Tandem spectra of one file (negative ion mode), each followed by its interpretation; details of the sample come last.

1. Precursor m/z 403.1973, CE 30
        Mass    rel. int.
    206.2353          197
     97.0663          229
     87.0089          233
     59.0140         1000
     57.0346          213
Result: Ion formula C19H31O9-; adduct and structure open. It comes off at 28.9 min.
Assigned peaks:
- m/z 57.0346 C3H5O-
- m/z 59.0140 C2H3O2-
- m/z 87.0089 C3H3O3-
- m/z 97.0663 C6H9O-

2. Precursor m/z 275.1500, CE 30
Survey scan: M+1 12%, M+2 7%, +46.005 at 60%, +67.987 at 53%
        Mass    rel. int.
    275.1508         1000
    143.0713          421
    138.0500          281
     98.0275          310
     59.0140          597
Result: Ion formula C13H23O6-; adduct and structure open. It comes off at 28.9 min.
Assigned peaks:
- m/z 59.0140 C2H3O2-
- m/z 143.0713 C7H11O3-
- m/z 275.1508 precursor

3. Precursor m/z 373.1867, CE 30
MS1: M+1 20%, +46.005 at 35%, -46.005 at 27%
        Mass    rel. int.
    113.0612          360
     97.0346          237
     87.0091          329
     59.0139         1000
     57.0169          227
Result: Tentative composition C18H29O8-. It comes off at 28.9 min.
Assigned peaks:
- m/z 59.0139 C2H3O2-
- m/z 87.0091 C3H3O3-
- m/z 113.0612 C6H9O2-

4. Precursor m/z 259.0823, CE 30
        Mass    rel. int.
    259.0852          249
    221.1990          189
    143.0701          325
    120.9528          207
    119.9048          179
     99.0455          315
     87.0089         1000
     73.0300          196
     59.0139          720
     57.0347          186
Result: Ion formula C11H15O7-; adduct and structure open. It comes off at 28.9 min.
Assigned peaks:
- m/z 57.0347 C3H5O-
- m/z 59.0139 C2H3O2-
- m/z 73.0300 C3H5O2-
- m/z 87.0089 C3H3O3-
- m/z 99.0455 C5H7O2-
- m/z 259.0852 precursor

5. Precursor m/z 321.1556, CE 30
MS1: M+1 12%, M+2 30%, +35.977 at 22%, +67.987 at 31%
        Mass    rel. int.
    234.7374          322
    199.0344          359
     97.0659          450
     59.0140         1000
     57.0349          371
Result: Ion formula C14H25O8-; adduct and structure open. It comes off at 28.9 min.
Assigned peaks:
- m/z 57.0349 C3H5O-
- m/z 59.0140 C2H3O2-
- m/z 97.0659 C6H9O-

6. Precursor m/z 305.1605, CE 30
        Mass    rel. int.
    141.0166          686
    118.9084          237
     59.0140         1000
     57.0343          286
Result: Ion formula C14H25O7-; adduct and structure open. Another ion of the same compound would help confirm this. It comes off at 28.9 min.
Assigned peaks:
- m/z 57.0343 C3H5O-
- m/z 59.0140 C2H3O2-

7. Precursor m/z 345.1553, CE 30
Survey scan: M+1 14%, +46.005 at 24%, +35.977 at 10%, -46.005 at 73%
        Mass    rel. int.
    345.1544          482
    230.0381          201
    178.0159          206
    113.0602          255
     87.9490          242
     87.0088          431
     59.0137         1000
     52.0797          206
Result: Ion formula C16H25O8-; adduct and structure open. It comes off at 28.9 min.
Assigned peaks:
- m/z 59.0137 C2H3O2-
- m/z 87.0088 C3H3O3-
- m/z 113.0602 C6H9O2-
- m/z 345.1544 precursor

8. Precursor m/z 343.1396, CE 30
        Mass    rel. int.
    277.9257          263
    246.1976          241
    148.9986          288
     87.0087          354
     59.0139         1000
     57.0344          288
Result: Ion formula C16H23O8-; adduct and structure open. It comes off at 28.9 min.
Assigned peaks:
- m/z 57.0344 C3H5O-
- m/z 59.0139 C2H3O2-
- m/z 87.0087 C3H3O3-

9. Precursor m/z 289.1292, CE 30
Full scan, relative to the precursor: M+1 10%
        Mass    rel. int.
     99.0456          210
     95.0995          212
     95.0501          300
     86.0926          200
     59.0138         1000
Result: Tentative composition C13H21O7-. It comes off at 28.9 min.
Assigned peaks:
- m/z 59.0138 C2H3O2-
- m/z 95.0501 C6H7O-
- m/z 99.0456 C5H7O2-

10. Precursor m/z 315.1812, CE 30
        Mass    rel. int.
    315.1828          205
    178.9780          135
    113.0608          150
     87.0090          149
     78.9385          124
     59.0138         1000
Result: Ion formula C16H27O6-; adduct and structure open. It comes off at 28.9 min.
Assigned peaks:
- m/z 59.0138 C2H3O2-
- m/z 87.0090 C3H3O3-
- m/z 113.0608 C6H9O2-
- m/z 315.1828 precursor

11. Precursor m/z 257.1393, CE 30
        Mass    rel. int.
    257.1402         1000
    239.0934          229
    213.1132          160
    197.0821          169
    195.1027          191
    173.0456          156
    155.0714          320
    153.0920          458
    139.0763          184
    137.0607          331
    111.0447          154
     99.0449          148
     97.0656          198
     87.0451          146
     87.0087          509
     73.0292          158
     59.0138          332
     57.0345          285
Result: Ion formula C13H21O5-; adduct and structure open. It comes off at 28.9 min.
Assigned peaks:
- m/z 57.0345 C3H5O-
- m/z 59.0138 C2H3O2-
- m/z 73.0292 C3H5O2-
- m/z 87.0087 C3H3O3-
- m/z 87.0451 C4H7O2-
- m/z 97.0656 C6H9O-
- m/z 99.0449 C5H7O2-
- m/z 111.0447 C6H7O2-
- m/z 137.0607 C8H9O2-
- m/z 139.0763 C8H11O2-
- m/z 153.0920 C9H13O2-
- m/z 155.0714 C8H11O3-
- m/z 173.0456 C7H9O5-
- m/z 195.1027 C11H15O3-
- m/z 197.0821 C10H13O4-
- m/z 213.1132 C11H17O4-
- m/z 257.1402 precursor

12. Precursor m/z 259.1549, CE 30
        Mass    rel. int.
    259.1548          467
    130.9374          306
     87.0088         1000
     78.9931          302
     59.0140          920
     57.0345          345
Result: Ion formula C13H23O5-; adduct and structure open. It comes off at 28.9 min.
Assigned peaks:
- m/z 57.0345 C3H5O-
- m/z 59.0140 C2H3O2-
- m/z 87.0088 C3H3O3-
- m/z 259.1548 precursor

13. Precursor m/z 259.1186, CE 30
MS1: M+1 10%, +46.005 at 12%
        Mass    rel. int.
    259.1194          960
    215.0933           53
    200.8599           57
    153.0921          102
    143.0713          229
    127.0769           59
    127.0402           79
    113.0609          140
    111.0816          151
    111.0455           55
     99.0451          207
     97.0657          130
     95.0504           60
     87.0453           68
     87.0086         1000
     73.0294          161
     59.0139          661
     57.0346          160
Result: Ion formula C12H19O6-; adduct and structure open. It comes off at 29.0 min.
Assigned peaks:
- m/z 57.0346 C3H5O-
- m/z 59.0139 C2H3O2-
- m/z 73.0294 C3H5O2-
- m/z 87.0086 C3H3O3-
- m/z 87.0453 C4H7O2-
- m/z 95.0504 C6H7O-
- m/z 97.0657 C6H9O-
- m/z 99.0451 C5H7O2-
- m/z 111.0455 C6H7O2-
- m/z 111.0816 C7H11O-
- m/z 113.0609 C6H9O2-
- m/z 127.0402 C6H7O3-
- m/z 127.0769 C7H11O2-
- m/z 143.0713 C7H11O3-
- m/z 153.0921 C9H13O2-
- m/z 215.0933 C10H15O5-
- m/z 259.1194 precursor

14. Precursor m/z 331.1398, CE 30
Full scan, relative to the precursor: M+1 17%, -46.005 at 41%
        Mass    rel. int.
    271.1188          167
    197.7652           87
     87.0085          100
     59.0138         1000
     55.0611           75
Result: Ion formula C15H23O8-; adduct and structure open. It comes off at 29.0 min.
Assigned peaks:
- m/z 59.0138 C2H3O2-
- m/z 87.0085 C3H3O3-
- m/z 271.1188 C13H19O6-

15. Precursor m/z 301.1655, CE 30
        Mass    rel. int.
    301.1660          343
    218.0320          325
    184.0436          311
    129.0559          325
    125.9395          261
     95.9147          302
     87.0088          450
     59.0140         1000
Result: Ion formula C15H25O6-; adduct and structure open. It comes off at 29.0 min.
Assigned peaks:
- m/z 59.0140 C2H3O2-
- m/z 87.0088 C3H3O3-
- m/z 129.0559 C6H9O3-
- m/z 301.1660 precursor

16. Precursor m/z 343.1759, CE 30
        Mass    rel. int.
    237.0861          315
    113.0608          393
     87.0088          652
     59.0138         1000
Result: Ion formula C17H27O7-; adduct and structure open. It comes off at 29.0 min.
Assigned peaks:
- m/z 59.0138 C2H3O2-
- m/z 87.0088 C3H3O3-
- m/z 113.0608 C6H9O2-

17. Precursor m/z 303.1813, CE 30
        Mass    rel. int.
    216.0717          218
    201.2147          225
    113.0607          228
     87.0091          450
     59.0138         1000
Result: Ion formula C15H27O6-; adduct and structure open. It comes off at 29.0 min.
Assigned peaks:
- m/z 59.0138 C2H3O2-
- m/z 87.0091 C3H3O3-
- m/z 113.0607 C6H9O2-

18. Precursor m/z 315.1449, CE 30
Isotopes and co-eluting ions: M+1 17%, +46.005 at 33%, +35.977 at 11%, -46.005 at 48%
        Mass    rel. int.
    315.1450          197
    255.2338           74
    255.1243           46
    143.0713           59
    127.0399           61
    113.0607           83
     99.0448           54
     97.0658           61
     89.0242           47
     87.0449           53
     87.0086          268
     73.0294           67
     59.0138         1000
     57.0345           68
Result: Tentative composition C15H23O7-. It comes off at 29.0 min.
Assigned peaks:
- m/z 57.0345 C3H5O-
- m/z 59.0138 C2H3O2-
- m/z 73.0294 C3H5O2-
- m/z 87.0086 C3H3O3-
- m/z 87.0449 C4H7O2-
- m/z 89.0242 C3H5O3-
- m/z 97.0658 C6H9O-
- m/z 99.0448 C5H7O2-
- m/z 113.0607 C6H9O2-
- m/z 127.0399 C6H7O3-
- m/z 143.0713 C7H11O3-
- m/z 255.1243 C13H19O5-
- m/z 315.1450 precursor

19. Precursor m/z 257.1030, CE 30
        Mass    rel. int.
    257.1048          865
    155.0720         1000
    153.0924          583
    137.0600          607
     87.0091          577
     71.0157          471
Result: Ion formula C12H17O6-; adduct and structure open. It comes off at 29.0 min.
Assigned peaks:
- m/z 87.0091 C3H3O3-
- m/z 137.0600 C8H9O2-
- m/z 153.0924 C9H13O2-
- m/z 155.0720 C8H11O3-
- m/z 257.1048 precursor

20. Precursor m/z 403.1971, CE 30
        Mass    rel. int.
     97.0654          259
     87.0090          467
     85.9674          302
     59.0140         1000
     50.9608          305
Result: Ion formula C19H31O9-; adduct and structure open. It comes off at 29.0 min.
Assigned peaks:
- m/z 59.0140 C2H3O2-
- m/z 87.0090 C3H3O3-
- m/z 97.0654 C6H9O-

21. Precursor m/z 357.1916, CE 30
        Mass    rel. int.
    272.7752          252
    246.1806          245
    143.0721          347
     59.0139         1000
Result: Ion formula C18H29O7-; adduct and structure open. It comes off at 29.0 min.
Assigned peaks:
- m/z 59.0139 C2H3O2-
- m/z 143.0721 C7H11O3-

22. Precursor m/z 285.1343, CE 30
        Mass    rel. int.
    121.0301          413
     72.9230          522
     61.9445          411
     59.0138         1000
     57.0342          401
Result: Ion formula C14H21O6-; adduct and structure open. It comes off at 29.0 min.
Assigned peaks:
- m/z 57.0342 C3H5O-
- m/z 59.0138 C2H3O2-
- m/z 121.0301 C7H5O2-

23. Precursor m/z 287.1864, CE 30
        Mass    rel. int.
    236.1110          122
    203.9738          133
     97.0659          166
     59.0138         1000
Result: Ion formula C15H27O5-; adduct and structure open. It comes off at 29.0 min.
Assigned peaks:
- m/z 59.0138 C2H3O2-
- m/z 97.0659 C6H9O-

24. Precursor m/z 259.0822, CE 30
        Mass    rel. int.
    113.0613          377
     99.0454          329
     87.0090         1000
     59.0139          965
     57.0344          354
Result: Ion formula C11H15O7-; adduct and structure open. It comes off at 29.0 min.
Assigned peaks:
- m/z 57.0344 C3H5O-
- m/z 59.0139 C2H3O2-
- m/z 87.0090 C3H3O3-
- m/z 99.0454 C5H7O2-
- m/z 113.0613 C6H9O2-

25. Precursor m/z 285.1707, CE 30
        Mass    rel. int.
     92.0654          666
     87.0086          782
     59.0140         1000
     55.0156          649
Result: Ion formula C15H25O5-; adduct and structure open. It comes off at 29.0 min.
Assigned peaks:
- m/z 59.0140 C2H3O2-
- m/z 87.0086 C3H3O3-

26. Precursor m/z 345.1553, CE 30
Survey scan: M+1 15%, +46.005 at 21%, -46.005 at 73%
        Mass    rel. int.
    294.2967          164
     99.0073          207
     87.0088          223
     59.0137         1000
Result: Ion formula C16H25O8-; adduct and structure open. It comes off at 29.0 min.
Assigned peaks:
- m/z 59.0137 C2H3O2-
- m/z 87.0088 C3H3O3-

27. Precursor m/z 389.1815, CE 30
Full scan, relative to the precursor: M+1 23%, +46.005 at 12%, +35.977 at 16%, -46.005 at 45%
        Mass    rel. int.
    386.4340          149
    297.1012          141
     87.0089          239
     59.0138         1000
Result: Ion formula C18H29O9-; adduct and structure open. It comes off at 29.0 min.
Assigned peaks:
- m/z 59.0138 C2H3O2-
- m/z 87.0089 C3H3O3-

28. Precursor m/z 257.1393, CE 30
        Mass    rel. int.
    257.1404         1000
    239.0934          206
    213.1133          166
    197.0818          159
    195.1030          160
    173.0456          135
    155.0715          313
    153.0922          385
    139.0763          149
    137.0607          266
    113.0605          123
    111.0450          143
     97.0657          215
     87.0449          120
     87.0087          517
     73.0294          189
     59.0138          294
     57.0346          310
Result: Ion formula C13H21O5-; adduct and structure open. It comes off at 29.0 min.
Assigned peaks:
- m/z 57.0346 C3H5O-
- m/z 59.0138 C2H3O2-
- m/z 73.0294 C3H5O2-
- m/z 87.0087 C3H3O3-
- m/z 87.0449 C4H7O2-
- m/z 97.0657 C6H9O-
- m/z 111.0450 C6H7O2-
- m/z 113.0605 C6H9O2-
- m/z 137.0607 C8H9O2-
- m/z 139.0763 C8H11O2-
- m/z 153.0922 C9H13O2-
- m/z 155.0715 C8H11O3-
- m/z 173.0456 C7H9O5-
- m/z 195.1030 C11H15O3-
- m/z 197.0818 C10H13O4-
- m/z 213.1133 C11H17O4-
- m/z 257.1404 precursor

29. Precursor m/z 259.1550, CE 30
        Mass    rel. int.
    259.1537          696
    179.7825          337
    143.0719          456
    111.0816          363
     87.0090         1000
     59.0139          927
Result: Ion formula C13H23O5-; adduct and structure open. It comes off at 29.0 min.
Assigned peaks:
- m/z 59.0139 C2H3O2-
- m/z 87.0090 C3H3O3-
- m/z 111.0816 C7H11O-
- m/z 143.0719 C7H11O3-
- m/z 259.1537 precursor

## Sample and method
Organism or sample type: Caenorhabditis elegans
Instrument: Thermo Orbitrap ID-X Tribrid
Method: negative mode lipidomics, C18
Genotype: osm-8(dr170) mutant
Time: day 1 adult
Material: whole worms (day 1 adults)
Medium: NGM plates with OP50, 51 mM NaCl
Run details: sample source: C.Elegans tissue
Title: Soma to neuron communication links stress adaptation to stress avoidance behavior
